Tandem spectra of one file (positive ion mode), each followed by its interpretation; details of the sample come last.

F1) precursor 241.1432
(67.0549 39) "C5H7+", (83.0497 48) "C5H7O+", (95.0496 47) "C6H7O+", (109.1015 100) "C8H13+", (111.0807 48) "C7H11O+", (123.0806 33) "C8H11O+", (137.0960 81) "C9H13O+", (153.0909 44) "C9H13O2+", (179.1066 53) "C11H15O2+", (241.1432 30) "C13H21O4+ (precursor)"
Annotation?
C13H21O4+; most likely C13H20O4 as [M+H]+. No structure assigned. (p = 0.84). Energy setting: 27.5.

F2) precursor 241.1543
(58.0659 19) "C3H8N+", (70.0658 3) "C4H8N+", (84.0813 10) "C5H10N+", (85.0652 1) "C5H9O+", (98.0968 1) "C6H12N+", (128.1071 4) "C7H14NO+", (144.1018 1) "C7H14NO2+", (196.0966 5) "C10H14NO3+", (198.9853 2), (241.1543 100) "C12H21N2O3+ (precursor)"
Annotation?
The ion is C12H21N2O3+. Likely class: Carboxylic acids and derivatives. (p = 1.00). Energy setting: 27.5.
Structure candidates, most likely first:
  N,N-dimethyl-prolyl-proline, C[N+]1(C)CCCC1C(=O)N1CCCC1C(=O)O as [M]+ (0.30)
  CN(C)CCC=CC(=O)N1CCCC1C(=O)O as [M+H]+ (in silico) (0.03)
  something else (0.67)

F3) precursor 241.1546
(56.9656 1), (58.0659 20) "C3H8N+", (70.0658 3) "C4H8N+", (84.0813 11) "C5H10N+", (98.0967 2) "C6H12N+", (128.1069 4) "C7H14NO+", (144.1014 1) "C7H14NO2+", (163.0388 1), (196.0965 5) "C10H14NO3+", (241.1543 100) "C12H21N2O3+ (precursor)"
What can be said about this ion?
The ion is C12H21N2O3+. (p = 1.00). Energy setting: 27.5.
Structure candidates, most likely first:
  N,N-dimethyl-prolyl-proline, C[N+]1(C)CCCC1C(=O)N1CCCC1C(=O)O as [M]+ (0.30)
  CN(C)CCC=CC(=O)N1CCCC1C(=O)O as [M+H]+ (in silico) (0.03)
  something else (0.67)

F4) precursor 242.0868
(56.9656 33), (57.0343 26) "C3H5O+", (73.0290 19) "C3H5O2+", (98.9758 23), (101.0237 23) "C4H5O3+", (115.0393 44) "C5H7O3+", (129.0185 30) "C5H5O4+", (143.0336 18) "C6H7O4+", (157.0135 41) "C6H5O5+", (189.0393 100) "C7H9O6+"
What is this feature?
C7H16NO8+; most likely C7H12O8 as [M+NH4]+. No structure assigned. (p = 0.96). Energy setting: 27.5.

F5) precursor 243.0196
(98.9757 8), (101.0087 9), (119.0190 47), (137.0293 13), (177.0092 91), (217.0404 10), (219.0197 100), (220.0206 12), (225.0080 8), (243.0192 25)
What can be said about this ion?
No confident match or formula. Energy setting: 27.5.

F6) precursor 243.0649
(68.9978 4) "C3HO2+", (107.0495 8) "C7H7O+", (121.0285 19) "C7H5O2+", (141.0696 7) "C11H9+", (147.0437 4), (149.0232 100) "C8H5O3+", (169.0645 9) "C12H9O+", (197.0594 11) "C13H9O2+", (215.0700 98) "C13H11O3+", (243.0650 55) "C14H11O4+ (precursor)"
What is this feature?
C14H11O4+; most likely C14H10O4 as [M+H]+. No structure assigned. (p = 0.86). Energy setting: 27.5.
Structure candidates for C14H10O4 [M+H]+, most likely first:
  6-hydroxy-3-(4-hydroxyphenyl)-3H-1-benzofuran-2-one, O=C1Oc2cc(O)ccc2C1c1ccc(O)cc1 (0.22)
  something else (0.78)

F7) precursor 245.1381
(55.0550 82) "C4H7+", (57.0343 38) "C3H5O+", (67.0550 27) "C5H7+", (81.0704 26) "C6H9+", (83.0861 56) "C6H11+", (97.1015 95) "C7H13+", (107.0857 36) "C8H11+", (125.0960 100) "C8H13O+", (189.1120 89) "C9H17O4+", (245.1384 59) "C12H21O5+ (precursor)"
Best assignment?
The ion is C12H21O5+. (p = 1.00). Energy setting: 27.5.

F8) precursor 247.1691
(95.0859 41) "C7H11+", (105.0702 51) "C8H9+", (107.0858 100) "C8H11+", (121.1012 41) "C9H13+", (133.1012 45) "C10H13+", (159.1169 45) "C12H15+", (173.1325 38) "C13H17+", (187.1118 54) "C13H15O+", (229.1584 53) "C16H21O+", (247.1697 57) "C16H23O2+ (precursor)"
What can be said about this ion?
The ion is C16H23O2+. (p = 1.00). Energy setting: 27.5.

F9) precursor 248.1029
(56.9656 24), (163.0387 32) "C9H7O3+", (185.0705 39) "C11H9N2O+", (191.0576 53) "C10H9NO3+•", (203.0813 27) "C11H11N2O2+", (208.0842 35) "C10H12N2O3+•", (219.0761 17) "C11H11N2O3+", (230.0924 24) "C12H12N3O2+", (231.0761 100) "C12H11N2O3+", (248.1026 93) "C12H14N3O3+ (precursor)"
Best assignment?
C12H14N3O3+; most likely C12H13N3O3 as [M+H]+. No structure assigned. (p = 0.84). Energy setting: 27.5.

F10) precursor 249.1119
(91.0546 17) "C7H7+", (107.0858 57) "C8H11+", (129.0698 22) "C10H9+", (131.0855 18) "C10H11+", (135.0804 13) "C9H11O+", (153.0908 13) "C9H13O2+", (159.0804 27) "C11H11O+", (163.0752 13) "C10H11O2+", (187.0753 18) "C12H11O2+", (249.1119 100) "C14H17O4+ (precursor)"
Which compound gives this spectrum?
The ion is C14H17O4+. (p = 1.00). Energy setting: 27.5.

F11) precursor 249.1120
(129.0700 23) "C10H9+", (131.0855 18) "C10H11+", (141.0698 11) "C11H9+", (144.0570 12) "C10H8O+•", (157.0649 11) "C11H9O+", (159.0804 31) "C11H11O+", (187.0753 22) "C12H11O2+", (189.0908 10) "C12H13O2+", (204.0778 15) "C12H12O3+•", (249.1120 100) "C14H17O4+ (precursor)"
Annotation?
The ion is C14H17O4+. (p = 1.00). Energy setting: 27.5.

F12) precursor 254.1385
(56.9656 19), (60.0816 83) "C3H10N+", (93.0340 16) "C6H5O+", (98.9846 20), (111.0444 33) "C6H7O2+", (125.0598 42) "C7H9O2+", (149.0597 90) "C9H9O2+", (153.0545 100) "C8H9O3+", (195.0652 74) "C10H11O4+", (254.1387 36) "C13H20NO4+ (precursor)"
Annotation?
The ion is C13H20NO4+. (p = 1.00). Energy setting: 27.5.

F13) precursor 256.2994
(57.0707 5) "C4H9+", (58.0659 2) "C3H8N+", (60.0815 22) "C3H10N+", (71.0862 3) "C5H11+", (85.1017 1) "C6H13+", (256.2995 100) "C17H38N+ (precursor)"
Annotation?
[M]+ of C17H38N: Trimethyltetradecylammonium, CCCCCCCCCCCCCC[N+](C)(C)C, or an isomer much like it. Likely class: Organonitrogen compounds. (p = 0.94). Energy setting: 27.5.
Structure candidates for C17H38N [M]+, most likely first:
  Trimethyltetradecylammonium, CCCCCCCCCCCCCC[N+](C)(C)C (0.94)
  something else (0.06)

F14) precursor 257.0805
(70.0659 5), (79.0551 3) "C6H7+ from *c1ccccc1", (88.0762 5), (91.0545 4) "C7H7+ benzyl/tropylium", (102.0916 4), (103.0545 25) "C8H7+", (107.0495 4) "C7H7O+", (131.0491 46) "C9H7O+", (153.0181 100) "C7H5O4+", (257.0806 98) "C15H13O4+ (precursor)"
Which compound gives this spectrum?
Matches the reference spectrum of Pinocembrin. Formula C15H12O4, ion [M+H]+, structure c1ccc(C2CC(=O)c3c(O)cc(O)cc3O2)cc1. No standard was run, so an isomer is possible. Energy setting: 27.5.

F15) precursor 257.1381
(57.0343 6) "C3H5O+", (75.0447 4), (105.0702 32) "C8H9+", (122.0361 5), (133.0648 53) "C9H9O+", (137.0597 100) "C8H9O2+", (163.0753 4), (165.0910 25) "C10H13O2+", (181.0857 3), (183.1014 5) "C10H15O3+"
What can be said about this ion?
C13H21O5+; most likely C13H20O5 as [M+H]+. No structure assigned. (p = 0.99). Energy setting: 27.5.
Structure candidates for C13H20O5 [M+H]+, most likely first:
  2-[4-(3-Hydroxypropyl)-2-methoxyphenoxy]-1,3-propanediol, COc1cc(CCCO)ccc1OC(CO)CO (0.50)
  something else (0.50)

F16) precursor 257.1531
(141.0695 8) "C11H9+", (142.0777 6), (143.0854 10) "C11H11+", (155.0854 39) "C12H11+", (167.0853 14) "C13H11+", (169.1011 18) "C13H13+", (182.1089 24) "C14H14+•", (197.1323 93) "C15H17+", (211.1480 7) "C16H19+", (257.1533 100) "C17H21O2+ (precursor)"
Annotation?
The ion is C17H21O2+. (p = 1.00). Energy setting: 27.5.

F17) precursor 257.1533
(141.0696 9) "C11H9+", (142.0775 6), (143.0854 9) "C11H11+", (155.0853 35) "C12H11+", (167.0854 13) "C13H11+", (169.1010 17) "C13H13+", (182.1089 21) "C14H14+•", (197.1323 90) "C15H17+", (211.1480 5) "C16H19+", (257.1533 100) "C17H21O2+ (precursor)"
What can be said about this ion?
The ion is C17H21O2+. (p = 1.00). Energy setting: 27.5.

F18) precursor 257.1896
(105.0701 23) "C8H9+", (119.0856 24) "C9H11+", (121.1012 68) "C9H13+", (143.0854 17) "C11H11+", (145.1010 18) "C11H13+", (157.1011 25) "C12H13+", (159.1169 22) "C12H15+", (173.1323 24) "C13H17+", (199.1479 39) "C15H19+", (257.1897 100) "C18H25O+ (precursor)"
What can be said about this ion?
The ion is C18H25O+. (p = 1.00). Energy setting: 27.5.

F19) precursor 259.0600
(98.0967 5), (121.0285 20) "C7H5O2+", (123.0442 5), (149.0233 100) "C8H5O3+", (156.1017 4), (157.0648 9) "C11H9O+", (185.0595 18) "C12H9O2+", (213.0544 19) "C13H9O3+", (231.0650 81) "C13H11O4+", (259.0599 59) "C14H11O5+ (precursor)"
Best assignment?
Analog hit: Taxifolin | O=C1c2c(O)cc(O)cc2OC(c2ccc(O)c(O)c2)C1O | [M+H-H2O]+ | delta -27.9949 | -CO. That gives C14H11O5+. The formula is firmer than the structure. Energy setting: 27.5.

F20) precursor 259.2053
(69.0706 31) "C5H9+", (105.0701 26) "C8H9+", (119.0856 57) "C9H11+", (133.1011 30) "C10H13+", (145.1009 29) "C11H13+", (159.1167 32) "C12H15+", (161.1322 35) "C12H17+", (175.1480 75) "C13H19+", (201.1633 27) "C15H21+", (259.2054 100) "C18H27O+ (precursor)"
Best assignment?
The ion is C18H27O+. (p = 1.00). Energy setting: 27.5.

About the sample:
Species named by the depositors: Kadsura longipedunculata
MS platform: Q Exactive
Study: Reference metabolome of Kadsura longipedunculata, several tissues, redundant spectra removed
